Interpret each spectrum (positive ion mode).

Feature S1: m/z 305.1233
strong (>30%): 67.055 [C5H7+] 81.071 [C6H9+] 93.071 [C7H9+] 95.050 [C6H7O+] 95.086 [C7H11+] 99.045 [C5H7O2+] 107.086 [C8H11+ (C5H10O8 lost)] 109.102 [C8H13+ (C5H8O8 lost)] 121.102 [C9H13+ (C4H8O8 lost)] 123.081 [C8H11O+ (C5H10O7 lost)] 123.117 [C9H15+ (C4H6O8 lost)] 133.102 [C10H13+ (C3H8O8 lost)] 135.117 [C10H15+ (C3H6O8 lost)] 151.112 [C10H15O+ (C3H6O7 lost)] 155.107 [C9H15O2+ (C4H6O6 lost)] 161.097 [C11H13O+ (C2H8O7 lost)] 179.107 [C11H15O2+ (C2H6O6 lost)] 205.159 259.119 [C12H19O6+ (CH2O2 lost)]
medium (5-30%): 69.071 [C5H9+] 71.050 [C4H7O+] 79.055 [C6H7+] 83.086 [C6H11+] 91.055 [C7H7+] 97.065 [C6H9O+] 97.102 [C7H13+] 105.070 [C8H9+] 119.086 [C9H11+ (C4H10O8 lost)] 137.096 [C9H13O+ (C4H8O7 lost)] 137.133 [C10H17+ (C3H4O8 lost)] 139.112 [C9H15O+ (C4H6O7 lost)] 149.096 [C10H13O+ (C3H8O7 lost)] 149.133 [C11H17+ (C2H4O8 lost)] 163.149 197.118 [C11H17O3+ (C2H4O5 lost)] 223.169
Which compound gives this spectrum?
C13H21O8+; most likely C13H20O8 as [M+H]+. No structure assigned. (p = 0.97). RT 12.1 min.
Possible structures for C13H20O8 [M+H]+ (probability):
16% nonane-1,1,9,9-tetracarboxylic acid, O=C(O)C(CCCCCCCC(C(=O)O)C(=O)O)C(=O)O
15% nonane-1,1,1,9-tetracarboxylic acid, O=C(O)CCCCCCCCC(C(=O)O)(C(=O)O)C(=O)O
69% something else

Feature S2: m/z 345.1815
strong (>30%): 70.066 [C4H8N+] 202.123 [C13H16NO+ (C6H9NO3 lost)]
medium (5-30%): 123.081 [C8H11O+] 230.118 [C14H16NO2+ (C5H9NO2 lost)] 273.186 [C18H25O2+ (CN2O2 lost)] 291.196
weak (<5%): 81.071 93.071 95.050 95.086 97.065 [C6H9O+] 99.081 105.070 107.086 109.065 109.102 115.076 119.086 121.102 125.097 137.096 149.096 155.107
What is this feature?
C19H25N2O4+; most likely C19H24N2O4 as [M+H]+. No structure assigned. (p = 0.93). RT 12.0 min.

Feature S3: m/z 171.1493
strong (>30%): 69.071 [C5H9+ (C4H10N2O lost)] 72.045 [C3H6NO+ (C6H13N lost)] 83.086 [C6H11+ (C3H8N2O lost)] 89.072 [C3H9N2O+ (C6H10 lost)] 111.045 111.081 [C7H11O+ (C2H8N2 lost)] 125.097 [C8H13O+ (CH6N2 lost)] 153.091 171.150 [precursor]
medium (5-30%): 55.055 [C4H7+ (C5H12N2O lost)] 57.035 [C3H5O+ (C6H14N2 lost)] 57.071 [C4H9+ (C5H10N2O lost)] 67.055 [C5H7+ (C4H12N2O lost)] 71.050 [C4H7O+ (C5H12N2 lost)] 79.055 [C6H7+ (C3H12N2O lost)] 81.071 [C6H9+ (C3H10N2O lost)] 83.050 [C5H7O+ (C4H12N2 lost)] 93.071 [C7H9+ (C2H10N2O lost)] 95.086 [C7H11+ (C2H8N2O lost)] 97.065 [C6H9O+ (C3H10N2 lost)] 97.102 [C7H13+ (C2H6N2O lost)] 107.086 [C8H11+ (CH8N2O lost)] 109.102 [C8H13+ (CH6N2O lost)] 111.117 [C8H15+ (CH4N2O lost)] 135.117 153.128
weak (<5%): 69.034 [C4H5O+ (C5H14N2 lost)] 85.029 85.066 [C5H9O+ (C4H10N2 lost)] 91.055 [C7H7+ (C2H12N2O lost)] 95.050 99.045 109.066 113.060 125.060 135.081
What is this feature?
C9H19N2O+; most likely C9H18N2O as [M+H]+. No structure assigned. (p = 0.98). RT 12.0 min.
Possible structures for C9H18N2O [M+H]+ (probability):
12% 3-Cyclohexyl-1,1-dimethylurea, CN(C)C(=O)NC1CCCCC1
88% something else

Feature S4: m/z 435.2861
strong (>30%): 114.092 [C6H12NO+] 131.118 [C6H15N2O+] 269.154 417.277 [C24H37N2O4+ (H2O lost)]
medium (5-30%): 70.066 [C4H8N+] 72.082 [C4H10N+] 81.071 [C6H9+] 85.066 [C5H9O+] 93.055 [C3H9O3+] 95.050 [C6H7O+] 95.086 [C7H11+] 97.065 [C6H9O+] 99.081 [C6H11O+] 107.086 [C8H11+] 109.102 [C8H13+] 112.076 [C6H10NO+] 119.086 [C9H11+] 121.102 [C9H13+] 133.101 [C10H13+] 135.117 [C10H15+] 142.027 147.081 [C10H11O+] 147.117 [C11H15+] 175.076 [C11H11O2+] 223.149 [C17H19+] 241.159 [C17H21O+ (C7H18N2O4 lost)] 251.144 253.156 [C13H21N2O3+ (C11H18O2 lost)] 259.170 [C17H23O2+ (C7H16N2O3 lost)] 287.165 [C18H23O3+ (C6H16N2O2 lost)] 306.207 [C18H28NO3+ (C6H11NO2 lost)] 340.229 [C22H30NO2+ (C2H9NO3 lost)] 358.238 [C22H32NO3+ (C2H7NO2 lost)] 375.265 [C22H35N2O3+ (C2H4O2 lost)] 399.267 [C24H35N2O3+ (2 H2O lost)] 417.337
What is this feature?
Best ion formula, uncertain: C24H39N2O5+. (p = 0.76). RT 12.0 min.

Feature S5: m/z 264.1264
strong (>30%): 104.053 [C4H10NS+ (C7H12O4 lost)] 150.059 [C5H12NO2S+ (C6H10O2 lost)] 216.124 [C10H18NO4+ (CH4S lost)] 247.061
medium (5-30%): 56.050 [C3H6N+] 61.012 [C2H5S+] 133.032 [C5H9O2S+ (C6H13NO2 lost)] 161.060 170.118 [C9H16NO2+ (C2H6O2S lost)] 218.082 218.122 [C10H20NO2S+ (CH2O2 lost)] 229.050
weak (<5%): 69.071 86.097 95.086 102.056 [C4H8NO2+ (C7H14O2S lost)] 105.038 [C4H9OS+ (C7H13NO3 lost)] 107.086 114.092 [C6H12NO+ (C5H10O3S lost)] 132.102 [C6H14NO2+ (C5H8O2S lost)] 172.076 175.076 190.123 198.113 205.051 264.126 [precursor]
What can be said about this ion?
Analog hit: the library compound | CCC(=O)NC(CCSC)C(=O)O | [M+H]+ | delta +58.0419 | +C3H6O. That gives C11H21NO4S ([M+H]+). The formula is firmer than the structure. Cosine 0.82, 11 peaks. RT 12.0 min.

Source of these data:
Organism or sample type: Mus musculus
Instrument: Q-Exactive
Study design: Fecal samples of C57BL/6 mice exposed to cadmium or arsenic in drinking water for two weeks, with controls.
Time: 2 weeks exposure
Medium: drinking water
Strain: C57BL/6
Material: feces
Method: nanoLC Q-Exactive positive DDA
Study: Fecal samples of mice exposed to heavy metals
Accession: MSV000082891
